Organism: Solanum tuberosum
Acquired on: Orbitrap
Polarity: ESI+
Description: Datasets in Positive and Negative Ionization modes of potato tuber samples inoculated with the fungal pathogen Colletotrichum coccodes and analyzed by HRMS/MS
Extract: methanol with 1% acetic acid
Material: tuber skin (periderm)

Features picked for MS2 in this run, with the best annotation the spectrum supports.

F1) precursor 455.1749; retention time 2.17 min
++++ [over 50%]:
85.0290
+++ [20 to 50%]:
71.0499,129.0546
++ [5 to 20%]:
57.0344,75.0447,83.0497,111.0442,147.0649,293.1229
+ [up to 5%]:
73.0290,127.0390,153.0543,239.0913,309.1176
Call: Peaks explained: 129.0546 C6H9O3+, 85.0290 C4H5O2+, 71.0499 C4H7O+. Ion formula C18H31O13+; adduct and structure open. Class: Organooxygen compounds. (p = 0.99)

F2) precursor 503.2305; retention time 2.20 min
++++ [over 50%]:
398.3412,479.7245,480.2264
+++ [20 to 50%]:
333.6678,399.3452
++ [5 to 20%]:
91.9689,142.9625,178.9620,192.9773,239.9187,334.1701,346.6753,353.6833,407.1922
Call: No annotation.

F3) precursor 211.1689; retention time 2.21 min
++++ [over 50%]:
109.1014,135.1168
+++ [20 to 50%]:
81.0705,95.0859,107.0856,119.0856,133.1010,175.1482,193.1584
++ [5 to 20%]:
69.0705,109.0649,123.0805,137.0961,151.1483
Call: Peaks explained: 175.1482 C13H19+, 135.1168 C10H15+, 109.1014 C8H13+, 95.0859 C7H11+. C13H23O2+; most likely C13H22O2 as [M+H]+. No structure assigned. (p = 0.83)

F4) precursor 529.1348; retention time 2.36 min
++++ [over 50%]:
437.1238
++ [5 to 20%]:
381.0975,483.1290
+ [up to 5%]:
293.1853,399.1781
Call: No annotation.

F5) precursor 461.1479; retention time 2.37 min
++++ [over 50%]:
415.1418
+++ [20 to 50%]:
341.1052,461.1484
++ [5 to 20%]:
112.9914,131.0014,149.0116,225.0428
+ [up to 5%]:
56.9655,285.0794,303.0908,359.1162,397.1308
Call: Unassigned.

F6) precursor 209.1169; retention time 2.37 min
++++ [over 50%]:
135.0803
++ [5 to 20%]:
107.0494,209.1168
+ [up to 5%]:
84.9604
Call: Fragments: 135.0803 C9H11O+, 107.0494 C7H7O+. Ion formula C12H17O3+; adduct and structure open. (p = 0.99)

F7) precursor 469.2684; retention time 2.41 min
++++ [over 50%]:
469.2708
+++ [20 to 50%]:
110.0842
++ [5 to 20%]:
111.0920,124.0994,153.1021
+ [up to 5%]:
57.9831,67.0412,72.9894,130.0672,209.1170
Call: Not annotated.

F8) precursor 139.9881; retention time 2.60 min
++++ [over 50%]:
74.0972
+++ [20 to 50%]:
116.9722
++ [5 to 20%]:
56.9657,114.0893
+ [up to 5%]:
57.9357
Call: Unknown.

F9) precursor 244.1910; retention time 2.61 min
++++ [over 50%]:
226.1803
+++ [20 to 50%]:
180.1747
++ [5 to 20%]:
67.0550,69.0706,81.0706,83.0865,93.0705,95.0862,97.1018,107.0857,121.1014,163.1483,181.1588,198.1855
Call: Fragment formulas: 226.1803 C13H24NO2+, 180.1747 C12H22N+. C13H26NO3+; most likely C13H25NO3 as [M+H]+. No structure assigned. Class: Fatty Acyls. (p = 0.98).
Possible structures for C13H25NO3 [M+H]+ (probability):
- 21% 13-amino-13-oxotridecanoic acid, NC(=O)CCCCCCCCCCCC(=O)O (in silico)
- 79% none of these

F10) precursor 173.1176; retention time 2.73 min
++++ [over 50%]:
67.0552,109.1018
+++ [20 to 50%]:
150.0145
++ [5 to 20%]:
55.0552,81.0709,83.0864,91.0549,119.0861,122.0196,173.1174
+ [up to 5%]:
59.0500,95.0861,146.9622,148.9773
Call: Main product ions: 119.0861 C9H11+, 109.1018 C8H13+, 83.0864 C6H11+, 81.0709 C6H9+, 67.0552 C5H7+, 55.0552 C4H7+. Ion formula C9H17O3+; adduct and structure open. (p = 1.00)

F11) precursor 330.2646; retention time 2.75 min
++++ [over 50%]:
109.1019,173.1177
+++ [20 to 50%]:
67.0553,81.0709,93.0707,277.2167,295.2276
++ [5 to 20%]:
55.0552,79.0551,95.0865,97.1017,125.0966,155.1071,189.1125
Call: Ion formula C18H36NO4+; adduct and structure open. (p = 1.00)

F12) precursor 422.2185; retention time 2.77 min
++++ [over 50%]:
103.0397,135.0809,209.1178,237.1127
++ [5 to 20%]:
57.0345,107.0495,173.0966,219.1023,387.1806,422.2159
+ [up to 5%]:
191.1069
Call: Peaks explained: 237.1127 C13H17O4+, 209.1178 C12H17O3+, 135.0809 C9H11O+, 103.0397 C4H7O3+. C22H32NO7+; most likely C22H28O7 as [M+NH4]+. No structure assigned. Class: Benzene and substituted derivatives. (p = 0.99).
Possible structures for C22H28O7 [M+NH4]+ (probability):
- 19% CC(C)(c1ccc(OCC(O)CO)cc1)c1ccc(OCC(O)COC=O)cc1 (in silico)
- 3% CC(C)(c1ccc(OCC(O)CO)cc1)c1ccc(OCC(CO)OC=O)cc1 (in silico)
- 78% none of these

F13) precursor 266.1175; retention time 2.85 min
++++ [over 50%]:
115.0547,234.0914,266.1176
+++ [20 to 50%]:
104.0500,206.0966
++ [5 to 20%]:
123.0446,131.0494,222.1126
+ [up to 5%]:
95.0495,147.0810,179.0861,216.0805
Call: Ion formula C17H16NO2+; adduct and structure open. (p = 1.00)

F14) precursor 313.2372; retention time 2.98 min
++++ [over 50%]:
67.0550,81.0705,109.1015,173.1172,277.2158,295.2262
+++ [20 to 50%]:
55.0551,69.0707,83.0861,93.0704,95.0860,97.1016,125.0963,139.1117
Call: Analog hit: FA 18:2;O | [M+H]+ | delta +15.9949 | +O. 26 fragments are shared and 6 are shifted. Likely C18H32O4, observed as [M+H]+. The scaffold is a hypothesis.

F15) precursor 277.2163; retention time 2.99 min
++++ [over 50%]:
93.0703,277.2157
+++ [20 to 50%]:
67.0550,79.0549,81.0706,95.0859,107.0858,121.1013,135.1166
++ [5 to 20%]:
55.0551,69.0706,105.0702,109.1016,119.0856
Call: Main product ions: 107.0858 C8H11+, 93.0703 C7H9+. Ion formula C18H29O2+; adduct and structure open. (p = 1.00)

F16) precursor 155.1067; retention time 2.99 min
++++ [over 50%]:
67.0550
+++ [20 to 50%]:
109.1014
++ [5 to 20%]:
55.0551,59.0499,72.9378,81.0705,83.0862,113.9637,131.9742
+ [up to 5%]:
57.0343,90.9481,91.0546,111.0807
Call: Peaks explained: 109.1014 C8H13+, 81.0705 C6H9+, 67.0550 C5H7+. Ion formula C9H15O2+; adduct and structure open. (p = 1.00)

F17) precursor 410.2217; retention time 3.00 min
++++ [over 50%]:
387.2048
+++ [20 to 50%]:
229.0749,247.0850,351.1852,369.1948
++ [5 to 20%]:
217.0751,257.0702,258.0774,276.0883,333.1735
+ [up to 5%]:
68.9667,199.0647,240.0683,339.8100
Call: Unknown.

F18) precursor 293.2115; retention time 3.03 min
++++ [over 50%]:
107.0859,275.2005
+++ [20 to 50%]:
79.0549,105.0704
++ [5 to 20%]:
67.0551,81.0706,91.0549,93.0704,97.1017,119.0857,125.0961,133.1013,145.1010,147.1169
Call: Assigned ions: 275.2005 C18H27O2+, 107.0859 C8H11+, 105.0704 C8H9+, 79.0549 C6H7+. Ion formula C18H29O3+; adduct and structure open. Class: Fatty Acyls. (p = 1.00)

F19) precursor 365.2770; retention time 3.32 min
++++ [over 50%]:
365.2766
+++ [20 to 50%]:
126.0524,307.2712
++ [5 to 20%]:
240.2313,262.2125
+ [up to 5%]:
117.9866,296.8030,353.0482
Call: Not annotated.

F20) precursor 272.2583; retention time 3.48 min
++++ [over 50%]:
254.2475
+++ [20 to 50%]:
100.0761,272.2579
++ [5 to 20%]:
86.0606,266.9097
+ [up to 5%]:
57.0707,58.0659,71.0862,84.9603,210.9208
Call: C16H34NO2+; most likely C16H33NO2 as [M+H]+. No structure assigned. (p = 0.79).
Possible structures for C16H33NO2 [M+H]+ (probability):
- 11% CCCCCCCCCCCCN1CCOC(O)C1 (in silico)
- 89% none of these

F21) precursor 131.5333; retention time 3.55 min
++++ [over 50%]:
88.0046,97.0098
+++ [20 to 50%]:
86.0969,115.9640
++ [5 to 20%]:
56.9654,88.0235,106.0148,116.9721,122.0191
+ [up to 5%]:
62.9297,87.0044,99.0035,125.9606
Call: Unknown.

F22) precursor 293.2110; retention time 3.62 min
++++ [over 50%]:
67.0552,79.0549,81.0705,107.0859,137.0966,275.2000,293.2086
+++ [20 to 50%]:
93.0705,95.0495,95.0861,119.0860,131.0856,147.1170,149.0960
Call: Main product ions: 275.2000 C18H27O2+, 81.0705 C6H9+. Ion formula C18H29O3+; adduct and structure open. Class: Fatty Acyls. (p = 1.00)

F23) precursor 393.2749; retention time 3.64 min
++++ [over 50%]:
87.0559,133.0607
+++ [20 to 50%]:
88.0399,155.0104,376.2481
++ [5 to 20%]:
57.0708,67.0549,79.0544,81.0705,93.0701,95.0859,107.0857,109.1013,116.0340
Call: Fragments: 376.2481 C22H34NO4+, 133.0607 C4H9N2O3+, 109.1013 C8H13+, 88.0399 C3H6NO2+, 87.0559 C3H7N2O+, 81.0705 C6H9+. C22H37N2O4+; most likely C22H36N2O4 as [M+H]+. No structure assigned. Class: Carboxylic acids and derivatives. (p = 0.98)

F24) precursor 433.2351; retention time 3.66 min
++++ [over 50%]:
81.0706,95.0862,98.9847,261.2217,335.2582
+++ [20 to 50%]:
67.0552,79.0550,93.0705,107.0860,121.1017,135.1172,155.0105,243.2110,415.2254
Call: C21H38O7P+; most likely C21H37O7P as [M+H]+. No structure assigned. Class: Glycerophospholipids. (p = 0.92)

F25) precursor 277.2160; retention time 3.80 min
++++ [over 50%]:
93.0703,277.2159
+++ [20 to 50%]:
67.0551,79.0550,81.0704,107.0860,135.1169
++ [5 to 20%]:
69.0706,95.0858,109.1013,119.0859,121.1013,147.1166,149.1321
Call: Assigned ions: 107.0860 C8H11+, 93.0703 C7H9+, 79.0550 C6H7+, 67.0551 C5H7+. Ion formula C18H29O2+; adduct and structure open. Class: Fatty Acyls. (p = 1.00)

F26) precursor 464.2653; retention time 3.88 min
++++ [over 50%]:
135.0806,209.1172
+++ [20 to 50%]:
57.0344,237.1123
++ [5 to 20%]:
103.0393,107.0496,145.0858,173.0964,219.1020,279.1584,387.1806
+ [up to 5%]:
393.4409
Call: C25H38NO7+; most likely C25H34O7 as [M+NH4]+. No structure assigned. Class: Benzene and substituted derivatives. (p = 0.99)

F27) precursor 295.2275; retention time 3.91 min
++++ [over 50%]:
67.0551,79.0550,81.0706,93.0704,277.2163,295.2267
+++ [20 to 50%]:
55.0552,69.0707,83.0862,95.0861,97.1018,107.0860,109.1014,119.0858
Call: Fragments: 277.2163 C18H29O2+, 67.0551 C5H7+. Ion formula C18H31O3+; adduct and structure open. (p = 1.00)

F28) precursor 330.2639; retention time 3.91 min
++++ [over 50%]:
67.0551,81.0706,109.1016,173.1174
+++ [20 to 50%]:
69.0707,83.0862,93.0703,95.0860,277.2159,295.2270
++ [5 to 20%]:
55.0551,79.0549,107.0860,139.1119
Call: Peaks explained: 173.1174 C9H17O3+, 109.1016 C8H13+. C18H36NO4+; most likely C18H32O4 as [M+NH4]+. No structure assigned. (p = 0.98)

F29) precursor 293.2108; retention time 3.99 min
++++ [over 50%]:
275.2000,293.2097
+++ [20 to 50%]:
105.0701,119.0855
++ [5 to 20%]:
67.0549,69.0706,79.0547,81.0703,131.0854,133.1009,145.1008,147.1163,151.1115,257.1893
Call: No annotation.

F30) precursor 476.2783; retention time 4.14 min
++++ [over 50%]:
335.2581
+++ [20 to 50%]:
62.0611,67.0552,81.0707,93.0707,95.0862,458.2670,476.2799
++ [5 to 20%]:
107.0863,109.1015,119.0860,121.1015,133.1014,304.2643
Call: Assigned ions: 458.2670 C23H41NO6P+, 335.2581 C21H35O3+, 93.0707 C7H9+, 81.0707 C6H9+, 67.0552 C5H7+, 62.0611 C2H8NO+. Fragments are those of a lysophosphatidylethanolamine. Mass fits LPE 18:3, C23H42NO7P, as [M+H]+. The chain is known only by its carbons and double bonds.

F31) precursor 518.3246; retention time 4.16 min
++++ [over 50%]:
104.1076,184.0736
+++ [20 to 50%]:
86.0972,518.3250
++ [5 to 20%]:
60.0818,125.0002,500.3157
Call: Assigned ions: 184.0736 C5H15NO4P+, 104.1076 C5H14NO+. lysophosphatidylcholine; LPC 18:3; C26H48NO7P; [M+H]+.

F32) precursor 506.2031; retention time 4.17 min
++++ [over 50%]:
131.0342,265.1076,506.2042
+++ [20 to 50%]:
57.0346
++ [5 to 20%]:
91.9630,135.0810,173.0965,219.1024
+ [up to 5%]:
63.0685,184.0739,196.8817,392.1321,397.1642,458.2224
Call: Fragment formulas: 265.1076 C14H17O5+, 131.0342 C5H7O4+. C25H32NO10+; most likely C25H28O10 as [M+NH4]+. No structure assigned. Class: Benzene and substituted derivatives. (p = 0.95).
Possible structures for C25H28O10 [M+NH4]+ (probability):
- 21% CC(C)(c1ccc(OCC(COC=O)OC=O)cc1)c1ccc(OCC(COC=O)OC=O)cc1 (in silico)
- 79% none of these

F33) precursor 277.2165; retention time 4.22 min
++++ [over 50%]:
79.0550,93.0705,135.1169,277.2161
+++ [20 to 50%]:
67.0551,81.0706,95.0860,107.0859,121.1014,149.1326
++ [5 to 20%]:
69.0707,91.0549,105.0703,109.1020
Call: Fragments: 135.1169 C10H15+, 121.1014 C9H13+, 107.0859 C8H11+, 93.0705 C7H9+, 81.0706 C6H9+, 79.0550 C6H7+. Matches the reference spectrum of FA 18:3;O: C18H30O3, ion [M+H-H2O]+. Only the carbons, unsaturation and extra oxygens of the chain are known. Class: fatty acid.
